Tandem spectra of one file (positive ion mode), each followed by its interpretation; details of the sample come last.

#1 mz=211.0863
[140.049, 154] [C10H6N+ loss of C3H5NO]
[142.058, 91]
[156.073, 84]
[166.072, 114]
[168.069, 999]
[169.069, 180]
[182.066, 87]
[183.085, 82]
[184.103, 87]
[211.087, 158] [precursor]
Annotation: C13H11N2O+; most likely C13H10N2O as [M+H]+. No structure assigned. Observed at 507 s.
Candidates for C13H10N2O [M+H]+, with the chance of each: 18% 2-Methoxyphenazine, COc1ccc2nc3ccccc3nc2c1; 82% other

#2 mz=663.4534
[225.076, 271]
[383.140, 649] [C22H24O4P+]
[384.136, 264]
[439.201, 448] [C26H32O4P+]
[440.217, 208]
[495.268, 999] [C30H40O4P+]
[496.277, 401]
[551.335, 717] [C34H48O4P+]
[552.333, 320]
[661.472, 264]
Annotation: The ion is C42H64O4P+. Observed at 516 s.
Candidates for C42H63O4P [M+H]+, with the chance of each: 21% Tris(2,4-di-tert-butylphenyl)phosphate, CC(C)(C)c1ccc(OP(=O)(Oc2ccc(C(C)(C)C)cc2C(C)(C)C)Oc2ccc(C(C)(C)C)cc2C(C)(C)C)c(C(C)(C)C)c1; 3% tris(2,6-ditert-butylphenyl) phosphate, CC(C)(C)c1cccc(C(C)(C)C)c1OP(=O)(Oc1c(C(C)(C)C)cccc1C(C)(C)C)Oc1c(C(C)(C)C)cccc1C(C)(C)C; 76% other

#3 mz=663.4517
[225.078, 150]
[327.081, 330]
[383.142, 796] [C22H24O4P+]
[439.204, 649] [C26H32O4P+]
[440.208, 186]
[495.270, 999] [C30H40O4P+]
[496.272, 440]
[551.328, 615] [C34H48O4P+]
[552.330, 181]
[607.384, 143]
Annotation: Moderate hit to Tris(2,4-di-tert-butylphenyl)phosphate, c1(C(C)(C)C)ccc(OP(=O)(Oc2ccc(C(C)(C)C)cc2C(C)(C)C)Oc2ccc(C(C)(C)C)cc2C(C)(C)C)c(C(C)(C)C)c1; C42H63O4P as [M+H]+. The formula is firmer than the structure. Observed at 518 s.

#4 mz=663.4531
[251.047, 149]
[327.080, 264]
[383.143, 480] [C22H24O4P+]
[439.205, 811] [C26H32O4P+]
[440.210, 175]
[495.265, 999] [C30H40O4P+]
[496.266, 425]
[551.329, 561] [C34H48O4P+]
[552.329, 212]
[607.388, 162] [C38H56O4P+ loss of C4H8]
Annotation: C42H63O4P, [M+H]+: Tris(2,4-di-tert-butylphenyl)phosphate or an isomer (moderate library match). CC(C)(C)c1ccc(OP(=O)(Oc2ccc(C(C)(C)C)cc2C(C)(C)C)Oc2ccc(C(C)(C)C)cc2C(C)(C)C)c(C(C)(C)C)c1. Observed at 522 s.

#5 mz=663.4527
[251.046, 117]
[327.079, 426]
[383.141, 835] [C22H24O4P+]
[384.143, 154]
[439.206, 812] [C26H32O4P+]
[440.206, 316]
[495.267, 999] [C30H40O4P+]
[496.272, 401]
[551.329, 430] [C34H48O4P+]
[552.333, 212]
Annotation: Tentative: Tris(2,4-di-tert-butylphenyl)phosphate (C42H63O4P, [M+H]+), CC(C)(C)c1ccc(OP(=O)(Oc2ccc(C(C)(C)C)cc2C(C)(C)C)Oc2ccc(C(C)(C)C)cc2C(C)(C)C)c(C(C)(C)C)c1, or a close isomer. Observed at 523 s.

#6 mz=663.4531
[327.080, 414]
[328.085, 182]
[383.143, 777] [C22H24O4P+]
[384.146, 280]
[439.206, 999] [C26H32O4P+]
[440.206, 394]
[495.267, 827] [C30H40O4P+]
[496.270, 424]
[551.330, 255] [C34H48O4P+]
[552.332, 219]
Annotation: C42H63O4P, [M+H]+: Tris(2,4-di-tert-butylphenyl)phosphate or an isomer (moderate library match). CC(C)(C)c1ccc(OP(=O)(Oc2ccc(C(C)(C)C)cc2C(C)(C)C)Oc2ccc(C(C)(C)C)cc2C(C)(C)C)c(C(C)(C)C)c1. Observed at 525 s.

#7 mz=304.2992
[128.145, 215] [C8H18N+]
[139.118, 151]
[193.908, 168]
[212.239, 999] [C14H30N+ loss of C7H8]
[213.239, 207]
[237.204, 90]
[246.114, 202]
[261.137, 159]
[293.844, 129]
[304.301, 159] [precursor]
Annotation: The ion is C21H38N+. Likely class: Benzene and substituted derivatives. Observed at 526 s.

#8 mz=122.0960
[103.051, 297]
[106.067, 912] [C7H8N+ loss of CH4]
[106.085, 601]
[107.073, 999]
[108.073, 594]
[120.082, 195]
[122.097, 311] [precursor]
Annotation: The ion is C8H12N+. Observed at 526 s.

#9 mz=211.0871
[103.054, 93] [C8H7+]
[141.070, 108] [C11H9+ loss of C2H2N2O]
[168.068, 999]
[169.070, 153]
[180.085, 112]
[187.121, 97]
[196.063, 139]
[197.065, 87]
[198.109, 108]
[211.084, 223]
Annotation: C13H11N2O+; most likely C13H10N2O as [M+H]+. No structure assigned. Observed at 535 s.
Candidates for C13H10N2O [M+H]+, with the chance of each: 25% Pyocyanin, C[n+]1c2ccccc2nc2c([O-])cccc21; 4% 2-Methoxyphenazine, COc1ccc2nc3ccccc3nc2c1; 71% other

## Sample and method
Instrument: maXis
Material: natural product library compound MLS000697723
Run type: standard
Method: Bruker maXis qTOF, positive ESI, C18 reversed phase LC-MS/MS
Title: NIH Natural Products Library
Accession: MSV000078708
